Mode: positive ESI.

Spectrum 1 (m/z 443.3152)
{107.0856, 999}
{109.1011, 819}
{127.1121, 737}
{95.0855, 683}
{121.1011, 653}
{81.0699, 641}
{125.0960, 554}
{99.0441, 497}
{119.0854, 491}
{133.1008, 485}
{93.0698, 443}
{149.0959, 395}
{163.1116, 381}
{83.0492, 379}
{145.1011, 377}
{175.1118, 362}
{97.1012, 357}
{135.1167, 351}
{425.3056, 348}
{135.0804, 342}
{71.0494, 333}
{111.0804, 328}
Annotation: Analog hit: a known compound | CC1(C(=O)O)CCC2(C)CCC3(C)C(=C2C1)CC(=O)C1C2(C)CCC(=O)C(C)(C)C2CCC13C | [M+H]+ | delta -26.0157 | -C2H2. Ion C28H43O4+, neutral C28H42O4. The formula is firmer than the structure. RT = 322 s.
Peaks:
- 81.0699 C6H9+
- 83.0492 C5H7O+
- 93.0698 C7H9+
- 95.0855 C7H11+
- 97.1012 C7H13+
- 107.0856 C8H11+
- 109.1011 C8H13+
- 111.0804 C7H11O+
- 119.0854 C9H11+
- 135.1167 C10H15+
- 145.1011 C11H13+
- 149.0959 C10H13O+
- 163.1116 C11H15O+
- 175.1118 C12H15O+
- 425.3056 C28H41O3+

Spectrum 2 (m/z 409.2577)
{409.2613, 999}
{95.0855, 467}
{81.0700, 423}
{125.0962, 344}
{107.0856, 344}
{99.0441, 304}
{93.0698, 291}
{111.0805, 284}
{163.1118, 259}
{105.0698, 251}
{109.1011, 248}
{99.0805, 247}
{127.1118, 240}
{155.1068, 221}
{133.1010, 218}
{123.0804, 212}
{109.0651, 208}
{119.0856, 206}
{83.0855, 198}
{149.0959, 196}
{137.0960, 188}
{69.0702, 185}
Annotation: No confident match or formula. RT = 328 s

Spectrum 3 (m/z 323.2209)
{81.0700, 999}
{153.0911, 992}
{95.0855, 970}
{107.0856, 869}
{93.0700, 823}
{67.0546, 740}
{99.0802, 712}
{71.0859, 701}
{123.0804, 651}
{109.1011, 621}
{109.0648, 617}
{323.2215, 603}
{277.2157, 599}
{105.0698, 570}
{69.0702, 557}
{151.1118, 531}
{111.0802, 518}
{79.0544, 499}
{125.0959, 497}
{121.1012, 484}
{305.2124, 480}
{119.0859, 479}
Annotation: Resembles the [M+H-H2O]+ spectrum of FA 18:3;O2 (m/z 293.2111); the precursor differs by +CH2O. Ion formula C19H31O4+. The link is tentative. RT = 325 s.
Peaks:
- 67.0546 C5H7+
- 69.0702 C5H9+
- 79.0544 C6H7+
- 81.0700 C6H9+
- 93.0700 C7H9+
- 95.0855 C7H11+
- 99.0802 C6H11O+
- 105.0698 C8H9+
- 107.0856 C8H11+
- 109.0648 C7H9O+
- 109.1011 C8H13+
- 111.0802 C7H11O+
- 119.0859 C9H11+
- 151.1118 C10H15O+
- 153.0911 C9H13O2+
- 305.2124 C19H29O3+
- 323.2215 C19H31O4+ precursor

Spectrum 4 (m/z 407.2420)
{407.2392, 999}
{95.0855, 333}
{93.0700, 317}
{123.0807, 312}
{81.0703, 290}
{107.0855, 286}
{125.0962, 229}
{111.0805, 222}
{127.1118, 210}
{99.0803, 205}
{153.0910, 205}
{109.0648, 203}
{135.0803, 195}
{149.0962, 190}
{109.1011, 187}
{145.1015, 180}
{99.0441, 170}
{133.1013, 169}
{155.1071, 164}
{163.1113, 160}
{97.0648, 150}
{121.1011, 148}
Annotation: C21H36NaO6+ fits the precursor and fragments; [M+Na]+ of C21H36O6. Structure not assigned. RT = 330 s.
Peaks:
- 81.0703 C6H9+
- 93.0700 C7H9+
- 95.0855 C7H11+
- 97.0648 C6H9O+
- 99.0441 C5H7O2+
- 99.0803 C6H11O+
- 107.0855 C8H11+
- 109.0648 C7H9O+
- 109.1011 C8H13+
- 111.0805 C7H11O+
- 127.1118 C8H15O+
- 145.1015 C11H13+
- 149.0962 C10H13O+
- 153.0910 C9H13O2+
- 155.1071 C9H15O2+
- 163.1113 C11H15O+
- 407.2392 C21H36NaO6+ precursor

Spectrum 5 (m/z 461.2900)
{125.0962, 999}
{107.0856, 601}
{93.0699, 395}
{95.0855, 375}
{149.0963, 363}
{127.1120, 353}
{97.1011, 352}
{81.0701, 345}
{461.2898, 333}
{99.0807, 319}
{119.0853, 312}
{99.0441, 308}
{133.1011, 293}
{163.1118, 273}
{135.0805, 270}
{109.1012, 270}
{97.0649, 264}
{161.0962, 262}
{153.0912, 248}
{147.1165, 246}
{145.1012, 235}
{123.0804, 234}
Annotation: The ion is C27H41O6+. (p = 0.93). RT = 329 s.
Peaks:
- 81.0701 C6H9+
- 93.0699 C7H9+
- 95.0855 C7H11+
- 97.0649 C6H9O+
- 97.1011 C7H13+
- 99.0441 C5H7O2+
- 99.0807 C6H11O+
- 107.0856 C8H11+
- 109.1012 C8H13+
- 119.0853 C9H11+
- 127.1120 C8H15O+
- 145.1012 C11H13+
- 147.1165 C11H15+
- 149.0963 C10H13O+
- 153.0912 C9H13O2+
- 161.0962 C11H13O+
- 163.1118 C11H15O+
- 461.2898 C27H41O6+ precursor

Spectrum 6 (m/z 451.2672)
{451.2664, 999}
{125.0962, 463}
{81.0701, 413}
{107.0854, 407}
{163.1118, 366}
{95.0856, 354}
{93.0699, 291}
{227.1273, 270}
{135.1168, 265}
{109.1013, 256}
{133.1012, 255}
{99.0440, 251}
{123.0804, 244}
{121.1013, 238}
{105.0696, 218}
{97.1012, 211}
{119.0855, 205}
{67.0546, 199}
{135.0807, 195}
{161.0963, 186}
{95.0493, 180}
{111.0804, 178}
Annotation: The ion is C25H39O7+. (p = 0.93). RT = 329 s.
Peaks:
- 67.0546 C5H7+
- 81.0701 C6H9+
- 93.0699 C7H9+
- 95.0493 C6H7O+
- 95.0856 C7H11+
- 97.1012 C7H13+
- 99.0440 C5H7O2+
- 105.0696 C8H9+
- 107.0854 C8H11+
- 109.1013 C8H13+
- 111.0804 C7H11O+
- 119.0855 C9H11+
- 135.1168 C10H15+
- 161.0963 C11H13O+
- 163.1118 C11H15O+
- 227.1273 C12H19O4+
- 451.2664 C25H39O7+ precursor

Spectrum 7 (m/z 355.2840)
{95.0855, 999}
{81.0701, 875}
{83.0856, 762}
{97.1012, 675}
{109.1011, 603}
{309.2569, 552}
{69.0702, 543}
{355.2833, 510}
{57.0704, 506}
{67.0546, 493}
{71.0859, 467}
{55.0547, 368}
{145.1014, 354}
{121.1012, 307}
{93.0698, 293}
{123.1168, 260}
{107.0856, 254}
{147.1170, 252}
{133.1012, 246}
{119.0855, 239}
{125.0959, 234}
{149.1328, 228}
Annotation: The ion is C21H39O4+. (p = 1.00). RT = 328 s.
Peaks:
- 55.0547 C4H7+
- 57.0704 C4H9+
- 67.0546 C5H7+
- 69.0702 C5H9+
- 71.0859 C5H11+
- 81.0701 C6H9+
- 83.0856 C6H11+
- 93.0698 C7H9+
- 95.0855 C7H11+
- 97.1012 C7H13+
- 107.0856 C8H11+
- 109.1011 C8H13+
- 119.0855 C9H11+
- 123.1168 C9H15+
- 145.1014 C11H13+
- 147.1170 C11H15+
- 149.1328 C11H17+
- 355.2833 C21H39O4+ precursor

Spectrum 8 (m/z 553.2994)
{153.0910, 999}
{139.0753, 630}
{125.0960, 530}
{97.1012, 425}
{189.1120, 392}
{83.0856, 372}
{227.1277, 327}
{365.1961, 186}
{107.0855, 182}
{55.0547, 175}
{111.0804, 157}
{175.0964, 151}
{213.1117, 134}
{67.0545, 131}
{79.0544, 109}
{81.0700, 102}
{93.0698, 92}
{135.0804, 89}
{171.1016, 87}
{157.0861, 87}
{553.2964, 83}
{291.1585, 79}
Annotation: Ion formula probably C29H45O10+. Another ion of the same compound would help confirm this. (p = 0.66). RT = 322 s.
Peaks:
- 55.0547 C4H7+
- 67.0545 C5H7+
- 79.0544 C6H7+
- 81.0700 C6H9+
- 83.0856 C6H11+
- 93.0698 C7H9+
- 97.1012 C7H13+
- 107.0855 C8H11+
- 111.0804 C7H11O+
- 139.0753 C8H11O2+
- 153.0910 C9H13O2+
- 157.0861 C8H13O3+
- 171.1016 C9H15O3+
- 175.0964 C8H15O4+
- 189.1120 C9H17O4+
- 213.1117 C11H17O4+
- 227.1277 C12H19O4+
- 291.1585 C17H23O4+
- 365.1961 C20H29O6+
- 553.2964 C29H45O10+ precursor

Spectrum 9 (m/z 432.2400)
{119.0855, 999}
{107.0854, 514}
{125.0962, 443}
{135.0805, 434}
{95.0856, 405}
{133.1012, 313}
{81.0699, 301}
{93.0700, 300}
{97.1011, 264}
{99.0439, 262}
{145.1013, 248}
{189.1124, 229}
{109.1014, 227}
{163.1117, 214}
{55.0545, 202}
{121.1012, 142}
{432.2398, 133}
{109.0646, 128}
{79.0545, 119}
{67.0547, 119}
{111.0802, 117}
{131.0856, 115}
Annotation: Ion C21H38NO6S+; neutral C21H37NO6S, RDBE 4; structure open. RT = 333 s.
Peaks:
- 55.0545 C4H7+
- 67.0547 C5H7+
- 79.0545 C6H7+
- 81.0699 C6H9+
- 93.0700 C7H9+
- 95.0856 C7H11+
- 97.1011 C7H13+
- 99.0439 C5H7O2+
- 107.0854 C8H11+
- 109.0646 C7H9O+
- 109.1014 C8H13+
- 111.0802 C7H11O+
- 119.0855 C9H11+
- 131.0856 C10H11+
- 145.1013 C11H13+
- 163.1117 C11H15O+
- 189.1124 C9H17O4+
- 432.2398 C21H38NO6S+ precursor

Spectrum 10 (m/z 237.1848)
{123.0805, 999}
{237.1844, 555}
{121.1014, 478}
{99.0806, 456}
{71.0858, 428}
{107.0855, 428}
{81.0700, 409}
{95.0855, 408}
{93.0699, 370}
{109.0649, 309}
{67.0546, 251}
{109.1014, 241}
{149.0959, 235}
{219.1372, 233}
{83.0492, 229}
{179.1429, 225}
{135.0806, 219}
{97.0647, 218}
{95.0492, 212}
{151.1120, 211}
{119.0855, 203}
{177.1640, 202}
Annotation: The ion is C15H25O2+. (p = 1.00). RT = 330 s.
Peaks:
- 67.0546 C5H7+
- 71.0858 C5H11+
- 81.0700 C6H9+
- 83.0492 C5H7O+
- 93.0699 C7H9+
- 95.0492 C6H7O+
- 95.0855 C7H11+
- 97.0647 C6H9O+
- 99.0806 C6H11O+
- 107.0855 C8H11+
- 109.0649 C7H9O+
- 109.1014 C8H13+
- 119.0855 C9H11+
- 149.0959 C10H13O+
- 151.1120 C10H15O+
- 177.1640 C13H21+
- 179.1429 C12H19O+
- 237.1844 C15H25O2+ precursor

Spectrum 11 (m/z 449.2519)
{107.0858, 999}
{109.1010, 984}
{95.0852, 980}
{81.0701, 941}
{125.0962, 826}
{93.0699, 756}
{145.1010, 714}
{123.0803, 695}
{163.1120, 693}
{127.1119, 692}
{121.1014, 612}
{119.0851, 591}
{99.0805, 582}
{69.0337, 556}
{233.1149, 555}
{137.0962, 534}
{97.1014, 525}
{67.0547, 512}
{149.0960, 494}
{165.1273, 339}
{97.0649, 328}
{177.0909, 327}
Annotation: C25H37O7+ fits the precursor and fragments; [M+H]+ of C25H36O7. Structure not assigned. RT = 331 s.
Peaks:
- 67.0547 C5H7+
- 69.0337 C4H5O+
- 81.0701 C6H9+
- 93.0699 C7H9+
- 95.0852 C7H11+
- 97.0649 C6H9O+
- 97.1014 C7H13+
- 99.0805 C6H11O+
- 107.0858 C8H11+
- 109.1010 C8H13+
- 119.0851 C9H11+
- 127.1119 C8H15O+
- 137.0962 C9H13O+
- 145.1010 C11H13+
- 149.0960 C10H13O+
- 163.1120 C11H15O+
- 165.1273 C11H17O+
- 177.0909 C11H13O2+

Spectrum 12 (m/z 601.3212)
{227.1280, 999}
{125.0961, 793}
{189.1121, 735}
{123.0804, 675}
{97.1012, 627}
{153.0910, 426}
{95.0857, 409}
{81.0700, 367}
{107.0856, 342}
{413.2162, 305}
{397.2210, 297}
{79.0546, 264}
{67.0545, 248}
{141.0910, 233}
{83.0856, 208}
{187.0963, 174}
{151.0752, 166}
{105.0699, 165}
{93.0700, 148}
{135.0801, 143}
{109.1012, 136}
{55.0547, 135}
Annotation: Ion C30H49O12+, likely [M+H]+ of C30H48O12; structure open. (p = 0.91). RT = 327 s.
Peaks:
- 55.0547 C4H7+
- 67.0545 C5H7+
- 79.0546 C6H7+
- 81.0700 C6H9+
- 83.0856 C6H11+
- 93.0700 C7H9+
- 95.0857 C7H11+
- 97.1012 C7H13+
- 105.0699 C8H9+
- 107.0856 C8H11+
- 109.1012 C8H13+
- 141.0910 C8H13O2+
- 151.0752 C9H11O2+
- 153.0910 C9H13O2+
- 187.0963 C9H15O4+
- 189.1121 C9H17O4+
- 227.1280 C12H19O4+
- 397.2210 C21H33O7+
- 413.2162 C21H33O8+

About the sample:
Organism: Homo sapiens
Instrument: Q Exactive
Preparation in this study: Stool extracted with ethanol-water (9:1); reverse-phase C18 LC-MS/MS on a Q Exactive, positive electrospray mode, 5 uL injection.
Extract: ethanol-water (9:1)
Time: visit 2
Treatment: sleep restriction/sleep loss
Material: stool
Method: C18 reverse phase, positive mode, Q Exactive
Dataset: ONR Primary - Stool
MassIVE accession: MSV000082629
